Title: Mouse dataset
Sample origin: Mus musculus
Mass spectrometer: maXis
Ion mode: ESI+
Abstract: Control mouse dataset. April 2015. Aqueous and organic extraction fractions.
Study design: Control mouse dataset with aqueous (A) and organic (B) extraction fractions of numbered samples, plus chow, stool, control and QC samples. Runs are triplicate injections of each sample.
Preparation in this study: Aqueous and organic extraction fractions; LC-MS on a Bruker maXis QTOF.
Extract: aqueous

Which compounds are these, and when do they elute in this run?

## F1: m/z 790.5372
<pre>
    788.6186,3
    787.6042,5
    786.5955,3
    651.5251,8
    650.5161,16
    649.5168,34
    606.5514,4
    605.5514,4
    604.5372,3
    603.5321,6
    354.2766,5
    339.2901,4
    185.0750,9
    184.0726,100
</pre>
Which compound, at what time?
Ion formula C45H77NO8P+; adduct and structure open. Retention time: 13.2 min.
Peak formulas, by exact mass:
184.0726 = C5H15NO4P+
603.5321 = C39H71O4+
649.5168 = C43H69O4+

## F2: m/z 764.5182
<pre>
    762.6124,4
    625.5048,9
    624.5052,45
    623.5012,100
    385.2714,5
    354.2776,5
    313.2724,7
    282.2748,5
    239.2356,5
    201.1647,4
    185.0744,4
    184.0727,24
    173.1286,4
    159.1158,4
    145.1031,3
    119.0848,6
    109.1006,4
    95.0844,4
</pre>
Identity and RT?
Ion formula C43H75NO8P+; adduct and structure open. Class: Glycerophospholipids. Retention time: 13.1 min.
Peak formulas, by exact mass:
95.0844 = C7H11+
119.0848 = C9H11+
159.1158 = C12H15+
184.0727 = C5H15NO4P+
239.2356 = C16H31O+
313.2724 = C19H37O3+
623.5012 = C41H67O4+

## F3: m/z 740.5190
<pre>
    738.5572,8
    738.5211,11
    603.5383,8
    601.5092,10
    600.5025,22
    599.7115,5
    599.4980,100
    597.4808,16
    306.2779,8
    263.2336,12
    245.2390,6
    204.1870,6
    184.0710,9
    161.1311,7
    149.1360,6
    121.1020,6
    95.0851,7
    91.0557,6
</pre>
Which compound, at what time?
Ion formula C41H75NO8P+; adduct and structure open. Retention time: 13.0 min.
Peak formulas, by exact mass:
95.0851 = C7H11+
161.1311 = C12H17+
306.2779 = C20H36NO+
599.4980 = C39H67O4+

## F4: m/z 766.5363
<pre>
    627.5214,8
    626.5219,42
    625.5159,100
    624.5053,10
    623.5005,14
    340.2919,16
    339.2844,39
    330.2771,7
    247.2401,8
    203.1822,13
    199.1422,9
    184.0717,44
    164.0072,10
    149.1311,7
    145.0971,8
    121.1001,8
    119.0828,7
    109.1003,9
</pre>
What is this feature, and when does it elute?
Ion formula C43H77NO8P+; adduct and structure open. Class: Glycerophospholipids. Retention time: 13.3 min.
Peak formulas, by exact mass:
109.1003 = C8H13+
121.1001 = C9H13+
149.1311 = C11H17+
184.0717 = C5H15NO4P+
247.2401 = C18H31+
330.2771 = C22H36NO+
625.5159 = C41H69O4+

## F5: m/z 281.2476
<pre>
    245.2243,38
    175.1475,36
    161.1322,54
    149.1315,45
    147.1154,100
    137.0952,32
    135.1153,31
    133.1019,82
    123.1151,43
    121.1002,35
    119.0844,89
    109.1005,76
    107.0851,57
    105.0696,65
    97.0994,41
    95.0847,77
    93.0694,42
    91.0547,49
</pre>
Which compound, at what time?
Ion formula C18H33O2+; adduct and structure open. Retention time: 11.0 min.
Peak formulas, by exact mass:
91.0547 = C7H7+
93.0694 = C7H9+
95.0847 = C7H11+
105.0696 = C8H9+
107.0851 = C8H11+
109.1005 = C8H13+
119.0844 = C9H11+
121.1002 = C9H13+
133.1019 = C10H13+
135.1153 = C10H15+
137.0952 = C9H13O+
147.1154 = C11H15+
149.1315 = C11H17+
245.2243 = C18H29+

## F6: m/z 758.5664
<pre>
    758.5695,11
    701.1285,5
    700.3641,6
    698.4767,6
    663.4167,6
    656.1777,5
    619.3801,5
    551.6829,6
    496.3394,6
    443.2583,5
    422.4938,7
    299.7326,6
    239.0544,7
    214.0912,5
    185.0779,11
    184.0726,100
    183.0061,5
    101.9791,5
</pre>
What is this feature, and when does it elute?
[M+H]+ of PC 34:2, C42H80NO8P. Retention time: 11.2 min.
Peak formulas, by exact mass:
184.0726 = C5H15NO4P+
496.3394 = C24H51NO7P+
758.5695 = precursor

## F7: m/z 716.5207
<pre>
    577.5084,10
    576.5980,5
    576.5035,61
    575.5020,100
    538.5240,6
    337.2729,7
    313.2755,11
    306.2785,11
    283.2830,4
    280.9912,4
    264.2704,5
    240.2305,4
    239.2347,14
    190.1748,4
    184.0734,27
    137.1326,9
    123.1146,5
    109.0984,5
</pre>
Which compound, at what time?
Ion formula C39H75NO8P+; adduct and structure open. Retention time: 13.2 min.
Peak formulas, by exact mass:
137.1326 = C10H17+
184.0734 = C5H15NO4P+
239.2347 = C16H31O+
240.2305 = C15H30NO+
306.2785 = C20H36NO+
313.2755 = C22H35N+•
337.2729 = C21H37O3+
575.5020 = C37H67O4+

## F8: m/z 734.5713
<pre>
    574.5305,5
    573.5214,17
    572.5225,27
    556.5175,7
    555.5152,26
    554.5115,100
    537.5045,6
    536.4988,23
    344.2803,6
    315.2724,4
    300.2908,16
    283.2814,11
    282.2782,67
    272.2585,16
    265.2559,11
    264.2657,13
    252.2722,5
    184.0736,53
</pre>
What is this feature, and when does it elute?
Tentative: HexCer 34:0;O4 (C40H79NO10, [M+H]+). Retention time: 12.4 min.
Peak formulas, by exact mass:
264.2657 = C18H34N+
272.2585 = C16H34NO2+
282.2782 = C18H36NO+
300.2908 = C18H38NO2+
344.2803 = C19H38NO4+
536.4988 = C34H66NO3+
554.5115 = C34H68NO4+

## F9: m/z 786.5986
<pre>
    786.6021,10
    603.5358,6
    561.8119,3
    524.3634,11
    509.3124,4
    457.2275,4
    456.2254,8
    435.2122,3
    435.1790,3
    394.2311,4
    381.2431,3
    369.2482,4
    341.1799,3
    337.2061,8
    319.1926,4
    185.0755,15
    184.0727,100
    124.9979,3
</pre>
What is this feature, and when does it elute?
Level 3: PC 36:2 | C44H84NO8P | [M+H]+. Retention time: 10.4 min.
Peak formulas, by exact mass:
184.0727 = C5H15NO4P+
524.3634 = C30H53O5P+•
786.6021 = precursor

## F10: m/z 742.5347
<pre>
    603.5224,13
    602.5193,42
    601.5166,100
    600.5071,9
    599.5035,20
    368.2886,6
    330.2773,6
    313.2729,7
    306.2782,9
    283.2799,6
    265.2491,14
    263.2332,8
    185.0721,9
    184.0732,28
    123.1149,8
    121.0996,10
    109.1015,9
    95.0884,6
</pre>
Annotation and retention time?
Ion formula C41H77NO8P+; adduct and structure open. Retention time: 13.3 min.
Peak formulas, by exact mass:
109.1015 = C8H13+
121.0996 = C9H13+
184.0732 = C5H15NO4P+
306.2782 = C20H36NO+
313.2729 = C19H37O3+
330.2773 = C22H36NO+
368.2886 = C18H43NO4P+
599.5035 = C39H67O4+
601.5166 = C39H69O4+

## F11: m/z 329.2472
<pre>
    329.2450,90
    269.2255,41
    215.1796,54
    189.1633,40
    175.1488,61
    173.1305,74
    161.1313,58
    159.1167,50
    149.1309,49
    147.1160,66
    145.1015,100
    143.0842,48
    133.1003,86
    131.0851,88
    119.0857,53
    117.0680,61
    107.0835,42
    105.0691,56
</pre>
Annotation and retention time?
[M+H]+ of C22H32O2. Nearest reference: FA 22:6; the fit is partial. Retention time: 10.8 min.
Peak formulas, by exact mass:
105.0691 = C8H9+
119.0857 = C9H11+
131.0851 = C10H11+
133.1003 = C10H13+
143.0842 = C11H11+
145.1015 = C11H13+
147.1160 = C11H15+
149.1309 = C11H17+
159.1167 = C12H15+
161.1313 = C12H17+
175.1488 = C13H19+
189.1633 = C14H21+
215.1796 = C16H23+
269.2255 = C20H29+
329.2450 = precursor

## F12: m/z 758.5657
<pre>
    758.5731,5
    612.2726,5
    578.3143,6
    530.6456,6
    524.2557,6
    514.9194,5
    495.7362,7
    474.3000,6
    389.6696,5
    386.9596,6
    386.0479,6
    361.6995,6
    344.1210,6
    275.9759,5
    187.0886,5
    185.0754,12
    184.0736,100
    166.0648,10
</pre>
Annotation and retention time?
Level 3: PC 34:2 | C42H80NO8P | [M+H]+. Retention time: 11.8 min.
Peak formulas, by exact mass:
166.0648 = C12H8N+
474.3000 = C24H45NO6P+
758.5731 = precursor
